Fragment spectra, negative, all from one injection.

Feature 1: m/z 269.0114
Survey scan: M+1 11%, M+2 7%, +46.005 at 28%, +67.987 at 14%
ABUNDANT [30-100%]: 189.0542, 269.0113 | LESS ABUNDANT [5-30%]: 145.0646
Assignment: The ion is C11H9O6S-. Eluted at 1.1 min. CE 30.
Peak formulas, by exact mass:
  269.0113: C11H9O6S- (precursor)
  189.0542: C11H9O3- (SO3 lost)
  145.0646: C10H9O-

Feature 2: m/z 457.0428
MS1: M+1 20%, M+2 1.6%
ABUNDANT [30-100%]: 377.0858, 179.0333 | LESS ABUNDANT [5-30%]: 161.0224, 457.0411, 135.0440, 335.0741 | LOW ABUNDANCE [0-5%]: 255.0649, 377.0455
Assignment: C18H17O12S-; most likely C18H18O12S as [M-H]-. No structure assigned. Eluted at 1.1 min. CE 30.
Peak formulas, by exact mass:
  457.0411: C18H17O12S- (precursor)
  377.0858: C18H17O9- (SO3 lost)
  335.0741: C16H15O8-
  179.0333: C9H7O4-
  161.0224: C9H5O3-
  135.0440: C8H7O2-

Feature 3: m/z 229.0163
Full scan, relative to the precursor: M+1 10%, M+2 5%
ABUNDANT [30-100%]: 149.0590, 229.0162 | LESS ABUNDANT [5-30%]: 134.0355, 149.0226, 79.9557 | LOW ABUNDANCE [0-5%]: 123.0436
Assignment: C9H9O5S-; most likely C9H10O5S as [M-H]-. No structure assigned. Eluted at 1.1 min. CE 30.
Peak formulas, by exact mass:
  229.0162: C9H9O5S- (precursor)
  149.0590: C9H9O2- (SO3 lost)
  149.0226: C8H5O3- (CH4O2S lost)
  134.0355: C8H6O2-•
Structure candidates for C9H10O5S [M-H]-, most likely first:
  4-vinylguaiacol sulfate, C=Cc1ccc(OS(=O)(=O)O)c(OC)c1 0.49
  not listed 0.51

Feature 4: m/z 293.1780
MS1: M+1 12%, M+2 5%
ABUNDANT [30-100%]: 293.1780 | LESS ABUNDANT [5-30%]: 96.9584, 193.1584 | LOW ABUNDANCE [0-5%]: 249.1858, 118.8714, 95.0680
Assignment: C14H29O4S-; most likely C14H30O4S as [M-H]-. No structure assigned. Eluted at 1.1 min. CE 30.
Peak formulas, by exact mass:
  293.1780: C14H29O4S- (precursor)
  249.1858: C13H29O2S- (CO2 lost)
  193.1584: C13H21O-
  96.9584: HO4S-
Structure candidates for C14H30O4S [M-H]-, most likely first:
  sodium-tetradecyl-sulfate, CCCCC(CC)CCC(CC(C)C)OS(=O)(=O)O 0.43
  Myristyl sulfate, CCCCCCCCCCCCCCOS(=O)(=O)O 0.31
  not listed 0.26

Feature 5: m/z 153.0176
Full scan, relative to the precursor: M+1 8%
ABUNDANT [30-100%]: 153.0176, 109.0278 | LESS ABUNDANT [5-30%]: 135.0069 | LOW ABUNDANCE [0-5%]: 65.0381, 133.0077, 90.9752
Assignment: The ion is C7H5O4-. Possibly formed in the source. Eluted at 1.1 min. CE 30.
Peak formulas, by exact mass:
  153.0176: C7H5O4- (precursor)
  109.0278: C6H5O2- (CO2 lost)
  65.0381: C5H5- (C2O4 lost)

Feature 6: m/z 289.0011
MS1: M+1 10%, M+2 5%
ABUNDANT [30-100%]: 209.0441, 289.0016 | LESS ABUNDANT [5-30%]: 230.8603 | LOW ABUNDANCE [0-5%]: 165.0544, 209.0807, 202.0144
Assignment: C10H9O8S-; most likely C10H10O8S as [M-H]-. No structure assigned. Eluted at 1.1 min. CE 30.
Peak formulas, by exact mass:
  289.0016: C10H9O8S- (precursor)
  209.0441: C10H9O5- (SO3 lost)
  165.0544: C9H9O3-

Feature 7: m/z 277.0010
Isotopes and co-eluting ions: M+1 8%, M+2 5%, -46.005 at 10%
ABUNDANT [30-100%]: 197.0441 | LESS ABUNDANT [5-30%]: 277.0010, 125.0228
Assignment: The ion is C9H9O8S-. Eluted at 1.2 min. CE 30.
Peak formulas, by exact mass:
  277.0010: C9H9O8S- (precursor)
  197.0441: C9H9O5- (SO3 lost)
  125.0228: C6H5O3-

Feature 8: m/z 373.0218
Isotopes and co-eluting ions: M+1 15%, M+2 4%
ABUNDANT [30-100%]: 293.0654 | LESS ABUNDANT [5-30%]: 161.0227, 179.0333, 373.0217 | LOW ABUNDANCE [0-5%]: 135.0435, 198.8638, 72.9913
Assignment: C14H13O10S-; most likely C14H14O10S as [M-H]-. No structure assigned. Eluted at 1.2 min. CE 30.
Peak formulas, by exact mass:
  373.0217: C14H13O10S- (precursor)
  293.0654: C14H13O7- (SO3 lost)
  179.0333: C9H7O4-
  161.0227: C9H5O3-

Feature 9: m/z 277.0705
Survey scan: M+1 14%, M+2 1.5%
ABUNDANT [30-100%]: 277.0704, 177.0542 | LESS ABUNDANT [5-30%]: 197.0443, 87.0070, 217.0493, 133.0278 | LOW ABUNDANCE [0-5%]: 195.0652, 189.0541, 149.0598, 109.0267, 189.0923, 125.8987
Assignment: The ion is C14H13O6-. Eluted at 1.2 min. CE 30.
Peak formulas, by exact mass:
  277.0704: C14H13O6- (precursor)
  217.0493: C12H9O4- (C2H4O2 lost)
  197.0443: C9H9O5- (C5H4O lost)
  195.0652: C10H11O4- (C4H2O2 lost)
  189.0541: C11H9O3- (C3H4O3 lost)
  177.0542: C10H9O3-
  149.0598: C9H9O2-
  133.0278: C8H5O2-
  87.0070: C3H3O3-

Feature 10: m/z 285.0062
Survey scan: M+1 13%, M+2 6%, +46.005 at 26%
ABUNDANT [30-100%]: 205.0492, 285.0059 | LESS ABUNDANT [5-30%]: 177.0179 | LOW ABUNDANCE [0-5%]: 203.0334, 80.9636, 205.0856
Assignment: C11H9O7S-; most likely C11H10O7S as [M-H]-. No structure assigned. Eluted at 1.2 min. CE 30.
Peak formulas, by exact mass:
  285.0059: C11H9O7S- (precursor)
  205.0492: C11H9O4- (SO3 lost)
  203.0334: C11H7O4- (H2O3S lost)
  177.0179: C9H5O4-
  80.9636: HO3S-

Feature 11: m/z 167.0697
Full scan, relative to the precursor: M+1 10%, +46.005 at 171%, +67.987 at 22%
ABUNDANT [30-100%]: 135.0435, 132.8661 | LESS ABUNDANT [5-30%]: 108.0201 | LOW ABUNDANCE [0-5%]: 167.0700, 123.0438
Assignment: The ion is C9H11O3-. Possibly formed in the source. Eluted at 1.2 min. CE 30.
Peak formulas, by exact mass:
  167.0700: C9H11O3- (precursor)
  135.0435: C8H7O2- (CH4O lost)

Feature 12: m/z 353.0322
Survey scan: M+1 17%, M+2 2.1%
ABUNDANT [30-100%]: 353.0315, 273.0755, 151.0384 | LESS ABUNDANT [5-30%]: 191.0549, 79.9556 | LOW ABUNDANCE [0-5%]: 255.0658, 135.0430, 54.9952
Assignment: C15H13O8S-; most likely C15H14O8S as [M-H]-. No structure assigned. Eluted at 1.3 min. CE 30.
Peak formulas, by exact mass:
  353.0315: C15H13O8S- (precursor)
  273.0755: C15H13O5- (SO3 lost)
  151.0384: C8H7O3-

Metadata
Species: Homo sapiens
Acquired on: Thermo Q Exactive Plus Orbitrap
Study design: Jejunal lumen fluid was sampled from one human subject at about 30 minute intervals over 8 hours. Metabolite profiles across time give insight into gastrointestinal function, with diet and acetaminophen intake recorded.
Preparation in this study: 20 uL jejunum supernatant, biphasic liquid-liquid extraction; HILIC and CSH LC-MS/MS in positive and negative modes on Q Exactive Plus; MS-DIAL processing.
Method: HILIC, negative mode
Time: time point 14
Material: jejunum lumen supernatant
Sample: factor: Time point 14
Project: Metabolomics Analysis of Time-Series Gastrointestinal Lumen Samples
